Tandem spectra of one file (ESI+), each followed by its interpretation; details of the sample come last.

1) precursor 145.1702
58.066   4
72.081   8 (C4H10N+ (loss of C4H11N))
84.960   17
85.963   4
86.956   4
100.076   5
100.112   100 (C6H14N+ (loss of C2H7N))
101.116   9
102.971   5
115.119   5
118.035   7
118.065   4
118.968   7
121.967   23
122.020   20
123.965   10
128.020   12
128.144   4 (C8H18N+ (loss of NH3))
ID: Likely formula C8H20N2 ([M+H]+, ion C8H21N2+). Estimated probability 0.92. Retention time: 715 s.

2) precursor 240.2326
55.055   19 (C4H7+)
57.070   11 (C4H9+)
60.045   32 (C2H6NO+)
69.070   58 (C5H9+)
70.074   3
71.086   7 (C5H11+)
73.040   4
83.086   34 (C6H11+)
85.101   7 (C6H13+)
97.101   34 (C7H13+)
98.105   3
100.112   3 (C6H14N+)
111.117   34 (C8H15+)
125.133   10 (C9H17+)
181.195   9 (C13H25+ (loss of C2H5NO))
198.222   54 (C13H28N+ (loss of C2H2O))
199.226   8
240.232   100 (C15H30NO+ (precursor))
ID: Composition C15H30NO+; not identified further. Estimated probability 1.00. Retention time: 579 s.

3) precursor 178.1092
58.066   6 (C3H8N+)
68.050   9 (C4H6N+)
81.045   13 (C4H5N2+ (loss of C4H7N3))
95.061   33 (C5H7N2+ (loss of C3H5N3))
96.056   13 (C4H6N3+ (loss of C4H6N2))
97.076   11 (C5H9N2+ (loss of C3H3N3))
109.076   6 (C6H9N2+ (loss of C2H3N3))
110.072   12 (C5H8N3+ (loss of C3H4N2))
120.056   8 (C6H6N3+ (loss of C2H6N2))
122.072   13 (C6H8N3+ (loss of C2H4N2))
124.087   7 (C6H10N3+ (loss of C2H2N2))
136.083   10
136.087   29 (C7H10N3+ (loss of CH2N2))
137.083   100 (C6H9N4+ (loss of C2H3N))
138.103   8 (C7H12N3+ (loss of CN2))
161.082   24 (C8H9N4+ (loss of NH3))
162.103   8
178.109   21 (C8H12N5+ (precursor))
ID: Composition C8H12N5+; not identified further. Estimated probability 1.00. Retention time: 562 s.

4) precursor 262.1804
57.070   7 (C4H9+)
58.066   30 (C3H8N+)
59.069   1
110.097   1
149.060   1 (C9H9O2+)
161.096   2 (C11H13O+)
165.091   1
176.143   1 (C12H18N+ (loss of C4H6O2))
189.092   6 (C12H13O2+ (loss of C4H11N))
190.095   1
203.155   1
205.123   1
206.118   2 (C12H16NO2+ (loss of C4H8))
217.159   1
220.170   1 (C14H22NO+ (loss of C2H2O))
221.070   1
245.154   3 (C16H21O2+ (loss of NH3))
262.181   100 (C16H24NO2+ (precursor))
ID: Composition C16H24NO2+; not identified further. Estimated probability 1.00. Retention time: 578 s.

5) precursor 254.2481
55.055   12 (C4H7+)
57.070   13 (C4H9+)
60.045   24 (C2H6NO+)
69.070   40 (C5H9+)
70.074   2
71.086   6 (C5H11+)
72.081   2 (C4H10N+)
83.086   30 (C6H11+)
84.089   2
85.101   4 (C6H13+)
97.101   22 (C7H13+)
111.117   16 (C8H15+)
125.133   8 (C9H17+)
139.149   2 (C10H19+)
195.211   4 (C14H27+ (loss of C2H5NO))
212.238   46 (C14H30N+ (loss of C2H2O))
213.241   7
254.248   100 (C16H32NO+ (precursor))
ID: Likely formula C16H31NO ([M+H]+, ion C16H32NO+). Estimated probability 0.82. Retention time: 580 s.

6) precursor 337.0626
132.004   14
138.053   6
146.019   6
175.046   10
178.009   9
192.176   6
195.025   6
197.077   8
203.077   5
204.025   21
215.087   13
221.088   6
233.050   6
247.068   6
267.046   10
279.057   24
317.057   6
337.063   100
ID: No confident match or formula. Retention time: 639 s.

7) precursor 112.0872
54.034   5 (C3H4N+ (loss of C2H6N2))
56.050   4 (C3H6N+ (loss of C2H4N2))
58.066   5 (C3H8N+ (loss of C2H2N2))
68.050   10 (C4H6N+ (loss of CH4N2))
69.045   7 (C3H5N2+ (loss of C2H5N))
70.065   26 (C4H8N+ (loss of CH2N2))
71.061   21 (C3H7N2+ (loss of C2H3N))
72.081   4 (C4H10N+ (loss of CN2))
83.061   24 (C4H7N2+ (loss of CH3N))
85.076   6 (C4H9N2+ (loss of HCN))
89.002   3
94.065   2
95.060   11 (C5H7N2+ (loss of NH3))
96.081   14
97.076   2
98.007   2
110.072   4
112.087   100 (C5H10N3+ (precursor))
ID: Composition C5H10N3+; not identified further. Estimated probability 1.00. Retention time: 542 s.

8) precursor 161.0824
54.034   13 (C3H4N+)
68.050   11
79.029   28 (C4H3N2+ (loss of C4H6N2))
80.037   68 (C4H4N2+•)
81.045   16 (C4H5N2+ (loss of C4H4N2))
82.053   15
93.045   21 (C5H5N2+ (loss of C3H4N2))
95.060   6 (C5H7N2+ (loss of C3H2N2))
120.056   79 (C6H6N3+ (loss of C2H3N))
121.064   100 (C6H7N3+•)
122.072   29 (C6H8N3+ (loss of C2HN))
123.079   15
133.064   6
134.072   13 (C7H8N3+ (loss of HCN))
136.087   13
138.067   20
139.075   5
161.082   83 (C8H9N4+ (precursor))
ID: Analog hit: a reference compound | CCc1noc(C2CN=CNC2)n1 | [M+H-H2O]+ | delta -2.0157 | -H2. (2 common, 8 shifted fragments) Ion formula C8H9N4+. The scaffold is a hypothesis. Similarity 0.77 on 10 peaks. Retention time: 537 s.

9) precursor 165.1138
54.034   2
56.050   3
67.029   4
81.045   6 (C4H5N2+ (loss of C4H8N2))
83.061   11 (C4H7N2+ (loss of C4H6N2))
95.061   3
97.076   2
107.061   6 (C6H7N2+ (loss of C2H6N2))
122.072   27 (C6H8N3+ (loss of C2H5N))
123.075   4
123.079   3
123.092   3
124.087   40 (C6H10N3+ (loss of C2H3N))
125.083   100 (C5H9N4+ (loss of C3H4))
138.103   3
148.087   9 (C8H10N3+ (loss of NH3))
149.083   10 (C7H9N4+ (loss of CH4))
165.114   17 (C8H13N4+ (precursor))
ID: Composition C8H13N4+; not identified further. Estimated probability 1.00. Retention time: 554 s.

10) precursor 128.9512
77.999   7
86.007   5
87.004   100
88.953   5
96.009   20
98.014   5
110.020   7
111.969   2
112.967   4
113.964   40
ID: Unassigned. Retention time: 592 s.

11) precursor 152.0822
56.050   13 (C3H6N+ (loss of C4H4N2O))
59.061   14 (C2H7N2+ (loss of C5H3NO))
68.050   15 (C4H6N+ (loss of C3H4N2O))
69.045   14 (C3H5N2+ (loss of C4H5NO))
70.065   18 (C4H8N+ (loss of C3H2N2O))
71.061   14 (C3H7N2+ (loss of C4H3NO))
83.061   16 (C4H7N2+ (loss of C3H3NO))
85.076   12 (C4H9N2+ (loss of C3HNO))
95.060   33 (C5H7N2+ (loss of C2H3NO))
97.076   17 (C5H9N2+ (loss of C2HNO))
109.076   21 (C6H9N2+ (loss of HNCO))
110.071   48 (C5H8N3+ (loss of C2H2O))
111.079   44
111.092   34
112.087   100
122.072   25 (C6H8N3+ (loss of CH2O))
136.087   49
152.082   16 (C7H10N3O+ (precursor))
ID: Composition C7H10N3O+; not identified further. Estimated probability 1.00. Retention time: 570 s.

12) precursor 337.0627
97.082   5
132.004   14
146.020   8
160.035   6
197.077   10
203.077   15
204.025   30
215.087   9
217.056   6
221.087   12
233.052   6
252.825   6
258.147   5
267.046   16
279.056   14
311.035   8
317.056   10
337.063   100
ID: Unknown. Retention time: 649 s.

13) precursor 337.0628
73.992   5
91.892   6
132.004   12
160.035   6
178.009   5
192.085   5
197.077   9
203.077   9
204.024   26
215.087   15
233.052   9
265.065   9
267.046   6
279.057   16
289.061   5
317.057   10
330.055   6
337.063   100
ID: No annotation. Retention time: 680 s.

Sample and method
Species: Rattus norvegicus
Acquired on: Q Exactive
Sample metadata: sex: female
Study: Nicotine Feeding Response Metabolomics
